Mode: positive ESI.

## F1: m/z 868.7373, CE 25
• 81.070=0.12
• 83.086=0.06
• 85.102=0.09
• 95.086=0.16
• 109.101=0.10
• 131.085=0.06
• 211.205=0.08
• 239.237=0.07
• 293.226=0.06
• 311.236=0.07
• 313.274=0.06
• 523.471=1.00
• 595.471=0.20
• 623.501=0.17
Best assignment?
Ion formula probably C55H98NO6+. Observed at 1000 s.
Peaks:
81.070 C6H9+
83.086 C6H11+
85.102 C6H13+
95.086 C7H11+
109.101 C8H13+
131.085 C10H11+
211.205 C14H27O+
239.237 C16H31O+
293.226 C22H29+
313.274 C19H37O3+
523.471 C33H63O4+
595.471 C39H63O4+

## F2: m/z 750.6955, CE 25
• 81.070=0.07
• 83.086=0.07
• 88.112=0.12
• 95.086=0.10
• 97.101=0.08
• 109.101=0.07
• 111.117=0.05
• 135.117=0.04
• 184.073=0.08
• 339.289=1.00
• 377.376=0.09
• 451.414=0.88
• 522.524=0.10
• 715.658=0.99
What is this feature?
Ion formula C47H92NO5+; adduct and structure open. Likely class: Glycerolipids. (p = 1.00). Observed at 979 s.
Peaks:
81.070 C6H9+
83.086 C6H11+
95.086 C7H11+
97.101 C7H13+
109.101 C8H13+
111.117 C8H15+
135.117 C10H15+
339.289 C21H39O3+
451.414 C29H55O3+
522.524 C34H68NO2+
715.658 C47H87O4+ (loss of H2O + NH3)

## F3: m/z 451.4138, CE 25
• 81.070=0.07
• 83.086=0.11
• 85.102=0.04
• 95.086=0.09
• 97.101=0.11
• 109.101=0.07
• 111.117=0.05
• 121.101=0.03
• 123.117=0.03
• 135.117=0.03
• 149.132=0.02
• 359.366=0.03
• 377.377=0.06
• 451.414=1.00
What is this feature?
Ion formula C29H55O3+; adduct and structure open. (p = 0.99). Observed at 979 s.
Peaks:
81.070 C6H9+
83.086 C6H11+
85.102 C6H13+
95.086 C7H11+
97.101 C7H13+
109.101 C8H13+
111.117 C8H15+
121.101 C9H13+
123.117 C9H15+
135.117 C10H15+
149.132 C11H17+
451.414 C29H55O3+ (precursor)

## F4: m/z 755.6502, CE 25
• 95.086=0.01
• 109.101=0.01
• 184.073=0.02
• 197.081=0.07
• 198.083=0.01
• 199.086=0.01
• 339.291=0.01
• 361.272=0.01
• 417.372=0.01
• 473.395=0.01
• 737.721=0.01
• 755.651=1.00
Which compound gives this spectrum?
Ion formula probably C47H88NaO5+. Observed at 980 s.
Peaks:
95.086 C7H11+
109.101 C8H13+
184.073 C9H12O4+•
197.081 C10H13O4+
339.291 C21H39O3+
361.272 C21H38NaO3+
417.372 C26H50NaO2+
473.395 C29H54NaO3+
755.651 C47H88NaO5+ (precursor)

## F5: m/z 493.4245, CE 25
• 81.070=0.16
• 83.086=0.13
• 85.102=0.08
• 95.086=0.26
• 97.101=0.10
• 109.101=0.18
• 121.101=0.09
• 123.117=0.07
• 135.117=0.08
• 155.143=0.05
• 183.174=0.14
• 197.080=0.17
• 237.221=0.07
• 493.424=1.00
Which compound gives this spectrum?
Ion formula C31H57O4+; adduct and structure open. (p = 0.99). Observed at 984 s.
Peaks:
81.070 C6H9+
83.086 C6H11+
85.102 C6H13+
95.086 C7H11+
97.101 C7H13+
109.101 C8H13+
121.101 C9H13+
123.117 C9H15+
135.117 C10H15+
155.143 C10H19O+
183.174 C12H23O+
197.080 C10H13O4+
237.221 C16H29O+
493.424 C31H57O4+ (precursor)

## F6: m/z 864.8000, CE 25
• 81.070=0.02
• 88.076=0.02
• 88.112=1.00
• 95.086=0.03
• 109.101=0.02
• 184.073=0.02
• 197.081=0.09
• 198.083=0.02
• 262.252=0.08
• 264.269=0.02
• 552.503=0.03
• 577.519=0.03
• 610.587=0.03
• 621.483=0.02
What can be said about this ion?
Ion formula C54H106NO6+; adduct and structure open. Likely class: Glycerolipids. (p = 0.97). Observed at 1014 s.
Peaks:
197.081 C10H13O4+
262.252 C18H32N+

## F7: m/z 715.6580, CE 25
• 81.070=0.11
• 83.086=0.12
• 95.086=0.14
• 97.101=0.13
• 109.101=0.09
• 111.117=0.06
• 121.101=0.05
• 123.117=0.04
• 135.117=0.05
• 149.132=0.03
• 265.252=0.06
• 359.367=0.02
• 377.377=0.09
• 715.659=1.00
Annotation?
Ion formula C47H87O4+; adduct and structure open. Likely class: Glycerolipids. (p = 0.97) Co-elutes with F2, which gives this ion as a fragment: possibly formed in the source. Observed at 977 s.
Peaks:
81.070 C6H9+
83.086 C6H11+
95.086 C7H11+
97.101 C7H13+
109.101 C8H13+
111.117 C8H15+
121.101 C9H13+
123.117 C9H15+
135.117 C10H15+
149.132 C11H17+
359.367 C26H47+
377.377 C26H49O+
715.659 C47H87O4+ (precursor)

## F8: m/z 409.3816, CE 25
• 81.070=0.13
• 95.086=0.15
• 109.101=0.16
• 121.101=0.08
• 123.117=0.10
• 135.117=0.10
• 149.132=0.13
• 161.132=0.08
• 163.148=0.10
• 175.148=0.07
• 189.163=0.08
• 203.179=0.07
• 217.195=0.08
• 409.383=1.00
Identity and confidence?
Ion formula C30H49+; adduct and structure open. (p = 1.00). Observed at 986 s.
Peaks:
81.070 C6H9+
95.086 C7H11+
109.101 C8H13+
121.101 C9H13+
123.117 C9H15+
135.117 C10H15+
149.132 C11H17+
161.132 C12H17+
163.148 C12H19+
175.148 C13H19+
189.163 C14H21+
203.179 C15H23+
217.195 C16H25+ (loss of C14H24)
409.383 C30H49+ (precursor)

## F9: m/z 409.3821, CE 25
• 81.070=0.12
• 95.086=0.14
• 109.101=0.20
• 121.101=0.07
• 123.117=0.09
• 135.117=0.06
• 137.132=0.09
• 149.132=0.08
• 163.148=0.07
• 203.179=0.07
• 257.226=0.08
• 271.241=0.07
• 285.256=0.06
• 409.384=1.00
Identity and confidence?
Ion formula C30H49+; adduct and structure open. (p = 1.00). Observed at 1008 s.
Peaks:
81.070 C6H9+
95.086 C7H11+
109.101 C8H13+
121.101 C9H13+
123.117 C9H15+
135.117 C10H15+
137.132 C10H17+
149.132 C11H17+
163.148 C12H19+
203.179 C15H23+
257.226 C19H29+ (loss of C11H20)
271.241 C20H31+ (loss of C10H18)
409.384 C30H49+ (precursor)

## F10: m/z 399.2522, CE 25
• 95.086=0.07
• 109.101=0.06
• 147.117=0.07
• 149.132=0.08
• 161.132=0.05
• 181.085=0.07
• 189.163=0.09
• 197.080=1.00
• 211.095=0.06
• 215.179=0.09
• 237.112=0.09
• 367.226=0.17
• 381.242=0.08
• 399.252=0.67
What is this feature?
Ion formula C25H35O4+; adduct and structure open. (p = 0.98). Observed at 982 s.
Peaks:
95.086 C7H11+
109.101 C8H13+
147.117 C11H15+
149.132 C11H17+
161.132 C12H17+
181.085 C10H13O3+
189.163 C14H21+
197.080 C10H13O4+
215.179 C16H23+ (loss of C9H12O4)
237.112 C13H17O4+ (loss of C12H18)
367.226 C24H31O3+ (loss of CH4O)
381.242 C25H33O3+ (loss of H2O)
399.252 C25H35O4+ (precursor)

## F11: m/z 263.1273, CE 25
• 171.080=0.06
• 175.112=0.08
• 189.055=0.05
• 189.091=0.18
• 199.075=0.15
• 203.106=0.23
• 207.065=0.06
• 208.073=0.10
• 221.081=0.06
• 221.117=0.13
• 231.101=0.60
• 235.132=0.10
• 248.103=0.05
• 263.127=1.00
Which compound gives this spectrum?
Ion formula C15H19O4+; adduct and structure open. (p = 0.99). Observed at 983 s.
Peaks:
171.080 C12H11O+ (loss of C3H8O3)
175.112 C12H15O+ (loss of C3H4O3)
189.055 C11H9O3+ (loss of C4H10O)
189.091 C12H13O2+ (loss of C3H6O2)
199.075 C13H11O2+ (loss of C2H8O2)
203.106 C13H15O2+ (loss of C2H4O2)
207.065 C11H11O4+ (loss of C4H8)
208.073 C11H12O4+•
221.081 C12H13O4+ (loss of C3H6)
221.117 C13H17O3+ (loss of C2H2O)
231.101 C14H15O3+ (loss of CH4O)
235.132 C14H19O3+ (loss of CO)
263.127 C15H19O4+ (precursor)

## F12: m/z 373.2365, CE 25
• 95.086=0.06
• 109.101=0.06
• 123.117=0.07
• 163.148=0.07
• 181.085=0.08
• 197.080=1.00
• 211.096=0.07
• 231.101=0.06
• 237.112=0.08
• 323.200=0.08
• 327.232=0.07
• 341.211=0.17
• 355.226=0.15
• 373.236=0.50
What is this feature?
Ion formula C23H33O4+; adduct and structure open. (p = 0.98). Observed at 983 s.
Peaks:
95.086 C7H11+
109.101 C8H13+
123.117 C9H15+
163.148 C12H19+
181.085 C10H13O3+ (loss of C13H20O)
197.080 C10H13O4+ (loss of C13H20)
211.096 C11H15O4+ (loss of C12H18)
237.112 C13H17O4+ (loss of C10H16)
323.200 C22H27O2+ (loss of CH6O2)
327.232 C22H31O2+ (loss of CH2O2)
341.211 C22H29O3+ (loss of CH4O)
355.226 C23H31O3+ (loss of H2O)
373.236 C23H33O4+ (precursor)

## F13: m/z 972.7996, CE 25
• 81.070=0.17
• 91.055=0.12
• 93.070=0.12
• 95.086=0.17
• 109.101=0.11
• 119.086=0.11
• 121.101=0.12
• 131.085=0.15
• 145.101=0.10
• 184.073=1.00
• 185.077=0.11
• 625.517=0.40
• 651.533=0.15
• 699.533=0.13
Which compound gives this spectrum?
triacylglycerol; TG 60:10; C63H102O6; [M+NH4]+. Only the total of carbons and double bonds is known. Observed at 1004 s.
Peaks:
81.070 C6H9+
91.055 C7H7+
93.070 C7H9+
95.086 C7H11+
109.101 C8H13+
119.086 C9H11+
121.101 C9H13+
131.085 C10H11+
145.101 C11H13+
699.533 C47H71O4+

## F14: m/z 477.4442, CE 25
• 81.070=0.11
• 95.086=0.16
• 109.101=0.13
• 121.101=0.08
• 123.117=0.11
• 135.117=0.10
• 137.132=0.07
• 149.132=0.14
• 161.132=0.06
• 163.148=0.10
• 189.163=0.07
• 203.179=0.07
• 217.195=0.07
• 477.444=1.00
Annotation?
The ion is best explained as C35H57+. Observed at 984 s.
Peaks:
81.070 C6H9+
95.086 C7H11+
109.101 C8H13+
121.101 C9H13+
123.117 C9H15+
135.117 C10H15+
137.132 C10H17+
149.132 C11H17+
161.132 C12H17+
163.148 C12H19+
189.163 C14H21+
203.179 C15H23+
217.195 C16H25+
477.444 C35H57+ (precursor)

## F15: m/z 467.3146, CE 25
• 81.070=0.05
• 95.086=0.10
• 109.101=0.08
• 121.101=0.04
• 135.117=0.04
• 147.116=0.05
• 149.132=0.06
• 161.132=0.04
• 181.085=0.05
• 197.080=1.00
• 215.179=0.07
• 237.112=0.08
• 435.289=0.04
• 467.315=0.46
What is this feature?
Ion formula probably C30H43O4+. (p = 0.74). Observed at 981 s.
Peaks:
81.070 C6H9+
95.086 C7H11+
109.101 C8H13+
121.101 C9H13+
135.117 C10H15+
147.116 C11H15+
149.132 C11H17+
161.132 C12H17+
181.085 C10H13O3+
197.080 C10H13O4+
215.179 C16H23+
237.112 C13H17O4+
435.289 C29H39O3+ (loss of CH4O)
467.315 C30H43O4+ (precursor)

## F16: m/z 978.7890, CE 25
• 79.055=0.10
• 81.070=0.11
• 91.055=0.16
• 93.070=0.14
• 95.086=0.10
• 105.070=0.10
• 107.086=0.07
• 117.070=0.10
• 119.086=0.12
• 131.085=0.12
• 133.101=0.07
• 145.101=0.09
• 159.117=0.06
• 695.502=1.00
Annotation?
Level 4: C65H100O5 | [M+NH4]+. Observed at 1010 s.
Peaks:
79.055 C6H7+
81.070 C6H9+
91.055 C7H7+
93.070 C7H9+
95.086 C7H11+
105.070 C8H9+
107.086 C8H11+
117.070 C9H9+
119.086 C9H11+
131.085 C10H11+
133.101 C10H13+
145.101 C11H13+
159.117 C12H15+
695.502 C47H67O4+

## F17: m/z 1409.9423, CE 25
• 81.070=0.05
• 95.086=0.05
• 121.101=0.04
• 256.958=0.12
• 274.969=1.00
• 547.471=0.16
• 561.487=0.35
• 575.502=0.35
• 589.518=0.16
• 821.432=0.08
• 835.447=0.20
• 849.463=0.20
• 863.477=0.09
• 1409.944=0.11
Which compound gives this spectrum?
No confident match or formula. Observed at 977 s.

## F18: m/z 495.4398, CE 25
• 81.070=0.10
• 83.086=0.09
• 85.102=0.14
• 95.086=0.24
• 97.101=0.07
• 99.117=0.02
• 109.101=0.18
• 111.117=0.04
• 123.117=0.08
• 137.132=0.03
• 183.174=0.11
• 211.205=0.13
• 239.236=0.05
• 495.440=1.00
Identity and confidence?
Ion formula probably C31H59O4+. (p = 0.80). Observed at 1016 s.
Peaks:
81.070 C6H9+
83.086 C6H11+
85.102 C6H13+
95.086 C7H11+
97.101 C7H13+
99.117 C7H15+
109.101 C8H13+
111.117 C8H15+
123.117 C9H15+
137.132 C10H17+
183.174 C12H23O+
211.205 C14H27O+
239.236 C16H31O+
495.440 C31H59O4+ (precursor)

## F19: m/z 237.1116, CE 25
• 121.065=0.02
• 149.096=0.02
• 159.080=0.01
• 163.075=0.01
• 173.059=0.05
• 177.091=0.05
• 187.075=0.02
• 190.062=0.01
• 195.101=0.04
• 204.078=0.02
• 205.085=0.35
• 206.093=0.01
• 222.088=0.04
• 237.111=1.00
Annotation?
Ion formula C13H17O4+; adduct and structure open. (p = 1.00). Observed at 981 s.
Peaks:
121.065 C8H9O+ (loss of C5H8O3)
149.096 C10H13O+ (loss of C3H4O3)
173.059 C11H9O2+ (loss of C2H8O2)
177.091 C11H13O2+ (loss of C2H4O2)
187.075 C12H11O2+ (loss of CH6O2)
195.101 C11H15O3+ (loss of C2H2O)
205.085 C12H13O3+ (loss of CH4O)
222.088 C12H14O4+•
237.111 C13H17O4+ (precursor)

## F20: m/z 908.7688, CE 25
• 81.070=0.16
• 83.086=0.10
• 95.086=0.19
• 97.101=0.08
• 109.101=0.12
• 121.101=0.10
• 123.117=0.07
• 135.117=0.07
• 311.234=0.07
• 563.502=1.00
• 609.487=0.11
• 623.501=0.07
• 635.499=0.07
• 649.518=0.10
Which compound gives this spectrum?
C58H102NO6+; most likely C58H98O6 as [M+NH4]+. No structure assigned. Likely class: Glycerolipids. (p = 0.98). Observed at 1009 s.
Peaks:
81.070 C6H9+
83.086 C6H11+
95.086 C7H11+
97.101 C7H13+
109.101 C8H13+
121.101 C9H13+
123.117 C9H15+
135.117 C10H15+
563.502 C36H67O4+
609.487 C40H65O4+
649.518 C43H69O4+

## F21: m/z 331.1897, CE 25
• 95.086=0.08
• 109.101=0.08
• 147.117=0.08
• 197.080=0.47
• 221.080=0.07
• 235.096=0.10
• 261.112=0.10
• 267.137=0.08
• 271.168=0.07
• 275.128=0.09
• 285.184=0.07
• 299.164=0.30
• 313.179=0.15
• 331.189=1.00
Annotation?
Ion formula C20H27O4+; adduct and structure open. (p = 0.99). Observed at 983 s.
Peaks:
95.086 C7H11+
109.101 C8H13+
147.117 C11H15+ (loss of C9H12O4)
197.080 C10H13O4+ (loss of C10H14)
221.080 C12H13O4+ (loss of C8H14)
235.096 C13H15O4+ (loss of C7H12)
261.112 C15H17O4+ (loss of C5H10)
267.137 C18H19O2+ (loss of C2H8O2)
271.168 C18H23O2+ (loss of C2H4O2)
275.128 C16H19O4+ (loss of C4H8)
299.164 C19H23O3+ (loss of CH4O)
331.189 C20H27O4+ (precursor)

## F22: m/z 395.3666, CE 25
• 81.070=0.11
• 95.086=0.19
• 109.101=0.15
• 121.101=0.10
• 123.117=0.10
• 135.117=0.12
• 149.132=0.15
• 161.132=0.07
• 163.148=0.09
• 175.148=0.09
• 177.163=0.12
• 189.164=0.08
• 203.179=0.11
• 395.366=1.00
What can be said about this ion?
Ion formula C29H47+; adduct and structure open. Likely class: Steroids and steroid derivatives. (p = 0.99). Observed at 985 s.
Peaks:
81.070 C6H9+
95.086 C7H11+
109.101 C8H13+
121.101 C9H13+
123.117 C9H15+
135.117 C10H15+
149.132 C11H17+
161.132 C12H17+
163.148 C12H19+
175.148 C13H19+
177.163 C13H21+
189.164 C14H21+
203.179 C15H23+ (loss of C14H24)
395.366 C29H47+ (precursor)

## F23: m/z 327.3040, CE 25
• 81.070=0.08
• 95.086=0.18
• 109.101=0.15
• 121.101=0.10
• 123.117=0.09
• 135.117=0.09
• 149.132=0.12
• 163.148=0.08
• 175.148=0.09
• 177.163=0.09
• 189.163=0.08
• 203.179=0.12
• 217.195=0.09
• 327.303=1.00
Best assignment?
Ion formula C24H39+; adduct and structure open. (p = 0.92). Observed at 985 s.
Peaks:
81.070 C6H9+
95.086 C7H11+
109.101 C8H13+
121.101 C9H13+
123.117 C9H15+
135.117 C10H15+ (loss of C14H24)
149.132 C11H17+ (loss of C13H22)
163.148 C12H19+ (loss of C12H20)
175.148 C13H19+ (loss of C11H20)
177.163 C13H21+ (loss of C11H18)
189.163 C14H21+ (loss of C10H18)
203.179 C15H23+ (loss of C9H16)
217.195 C16H25+ (loss of C8H14)
327.303 C24H39+ (precursor)

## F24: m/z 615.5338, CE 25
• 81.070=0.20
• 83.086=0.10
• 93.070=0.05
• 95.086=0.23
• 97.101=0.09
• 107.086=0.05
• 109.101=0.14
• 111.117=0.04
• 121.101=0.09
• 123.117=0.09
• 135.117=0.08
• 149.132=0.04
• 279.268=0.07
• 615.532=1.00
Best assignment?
Ion formula C40H71O4+; adduct and structure open. (p = 0.92). Observed at 999 s.
Peaks:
81.070 C6H9+
83.086 C6H11+
93.070 C7H9+
95.086 C7H11+
97.101 C7H13+
107.086 C8H11+
109.101 C8H13+
111.117 C8H15+
121.101 C9H13+
123.117 C9H15+
135.117 C10H15+
149.132 C11H17+
279.268 C19H35O+
615.532 C40H71O4+ (precursor)

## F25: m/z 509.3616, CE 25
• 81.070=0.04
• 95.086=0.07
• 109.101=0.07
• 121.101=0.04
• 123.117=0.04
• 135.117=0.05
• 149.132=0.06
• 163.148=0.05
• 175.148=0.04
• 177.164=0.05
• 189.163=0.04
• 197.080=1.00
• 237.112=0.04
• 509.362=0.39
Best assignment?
Ion formula probably C33H49O4+. (p = 0.59). Observed at 982 s.
Peaks:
81.070 C6H9+
95.086 C7H11+
109.101 C8H13+
121.101 C9H13+
135.117 C10H15+
149.132 C11H17+
163.148 C12H19+
177.164 C13H21+
189.163 C14H21+
197.080 C10H13O4+
237.112 C13H17O4+
509.362 C33H49O4+ (precursor)

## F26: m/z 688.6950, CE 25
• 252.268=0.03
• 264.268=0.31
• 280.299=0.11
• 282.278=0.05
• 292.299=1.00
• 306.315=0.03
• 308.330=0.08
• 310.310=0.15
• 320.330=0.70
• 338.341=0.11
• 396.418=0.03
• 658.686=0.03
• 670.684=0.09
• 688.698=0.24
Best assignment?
Fragments are those of a ceramide. Mass fits Cer 46:1;O2, C46H91NO3, as [M+H-H2O]+. Sum composition; the individual chains are not resolved. Observed at 991 s.
Peaks:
264.268 C18H34N+
338.341 C22H44NO+
688.698 C46H90NO2+ (precursor)

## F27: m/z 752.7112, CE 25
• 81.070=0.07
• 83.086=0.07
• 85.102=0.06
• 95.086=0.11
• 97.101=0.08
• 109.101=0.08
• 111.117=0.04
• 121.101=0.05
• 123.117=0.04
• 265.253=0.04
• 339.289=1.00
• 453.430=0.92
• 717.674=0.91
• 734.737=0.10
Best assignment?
Lipid: DG 18:1_26:0 (C47H90O5, [M+NH4]+). Observed at 1013 s.
Peaks:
81.070 C6H9+
83.086 C6H11+
85.102 C6H13+
95.086 C7H11+
97.101 C7H13+
109.101 C8H13+
111.117 C8H15+
121.101 C9H13+
265.253 C18H33O+
339.289 C21H39O3+
453.430 C29H57O3+
717.674 C47H89O4+ (loss of H2O + NH3)

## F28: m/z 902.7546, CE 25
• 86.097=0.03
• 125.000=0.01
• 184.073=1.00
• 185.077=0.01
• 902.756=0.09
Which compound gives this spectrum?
[M+H]+ of PC 44:0, C52H104NO8P. (p = 1.00). Observed at 978 s.
Peaks:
184.073 C5H15NO4P+
902.756 C52H105NO8P+ (precursor)

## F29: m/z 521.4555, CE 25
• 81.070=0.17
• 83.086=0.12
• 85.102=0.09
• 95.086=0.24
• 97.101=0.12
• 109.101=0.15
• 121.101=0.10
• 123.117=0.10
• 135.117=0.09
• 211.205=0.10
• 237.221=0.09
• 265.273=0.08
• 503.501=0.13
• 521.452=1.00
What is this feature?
No annotation. Observed at 978 s.

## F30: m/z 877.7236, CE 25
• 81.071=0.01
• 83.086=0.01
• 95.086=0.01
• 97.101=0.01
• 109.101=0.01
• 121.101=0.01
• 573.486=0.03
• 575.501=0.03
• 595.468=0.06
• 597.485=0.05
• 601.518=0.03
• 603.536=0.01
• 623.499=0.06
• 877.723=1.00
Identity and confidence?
C55H98NaO6+; most likely C55H98O6 as [M+Na]+. No structure assigned. Likely class: Glycerolipids. (p = 0.93). Observed at 1017 s.
Peaks:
81.071 C6H9+
83.086 C6H11+
95.086 C7H11+
97.101 C7H13+
109.101 C8H13+
121.101 C9H13+
573.486 C35H66NaO4+
575.501 C35H68NaO4+
595.468 C37H64NaO4+
597.485 C37H66NaO4+
603.536 C39H71O4+
877.723 C55H98NaO6+ (precursor)

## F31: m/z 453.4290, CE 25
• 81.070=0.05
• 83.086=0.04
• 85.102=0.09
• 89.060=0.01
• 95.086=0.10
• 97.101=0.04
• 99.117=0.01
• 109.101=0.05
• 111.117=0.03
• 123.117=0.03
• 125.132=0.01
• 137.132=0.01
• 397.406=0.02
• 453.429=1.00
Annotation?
Ion formula probably C29H57O3+. (p = 0.80) Co-elutes with F27, which gives this ion as a fragment: possibly formed in the source. Observed at 1011 s.
Peaks:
81.070 C6H9+
83.086 C6H11+
85.102 C6H13+
95.086 C7H11+
97.101 C7H13+
99.117 C7H15+
109.101 C8H13+
111.117 C8H15+
123.117 C9H15+
125.132 C9H17+
137.132 C10H17+
397.406 C26H53O2+ (loss of C3H4O)
453.429 C29H57O3+ (precursor)

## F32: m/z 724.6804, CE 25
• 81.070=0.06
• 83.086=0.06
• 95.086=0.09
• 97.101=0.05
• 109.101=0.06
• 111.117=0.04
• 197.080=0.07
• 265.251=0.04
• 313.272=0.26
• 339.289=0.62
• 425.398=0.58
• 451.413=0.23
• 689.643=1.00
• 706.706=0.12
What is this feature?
Fragments are those of a diacylglycerol. Mass fits DG 42:1, C45H86O5, as [M+NH4]+. Sum composition; the individual chains are not resolved. Observed at 980 s.
Peaks:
81.070 C6H9+
83.086 C6H11+
95.086 C7H11+
97.101 C7H13+
109.101 C8H13+
111.117 C8H15+
339.289 C21H39O3+
425.398 C27H53O3+
689.643 C45H85O4+ (loss of H2O + NH3)

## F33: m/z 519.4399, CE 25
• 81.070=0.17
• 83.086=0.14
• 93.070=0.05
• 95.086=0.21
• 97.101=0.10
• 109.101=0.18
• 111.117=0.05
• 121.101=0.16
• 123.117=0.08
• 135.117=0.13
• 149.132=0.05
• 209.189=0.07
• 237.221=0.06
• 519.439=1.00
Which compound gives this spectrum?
Ion formula C33H59O4+; adduct and structure open. Likely class: Glycerolipids. (p = 0.96). Observed at 989 s.
Peaks:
81.070 C6H9+
83.086 C6H11+
93.070 C7H9+
95.086 C7H11+
97.101 C7H13+
109.101 C8H13+
111.117 C8H15+
121.101 C9H13+
123.117 C9H15+
135.117 C10H15+
149.132 C11H17+
209.189 C14H25O+
237.221 C16H29O+
519.439 C33H59O4+ (precursor)

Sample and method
Species: Homo sapiens
Mass spectrometer: ABI Sciex 6600 TripleTOF
Material: Cultured cells
Strain: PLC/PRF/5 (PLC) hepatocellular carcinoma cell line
Genotype: circLARP2 knockout
Run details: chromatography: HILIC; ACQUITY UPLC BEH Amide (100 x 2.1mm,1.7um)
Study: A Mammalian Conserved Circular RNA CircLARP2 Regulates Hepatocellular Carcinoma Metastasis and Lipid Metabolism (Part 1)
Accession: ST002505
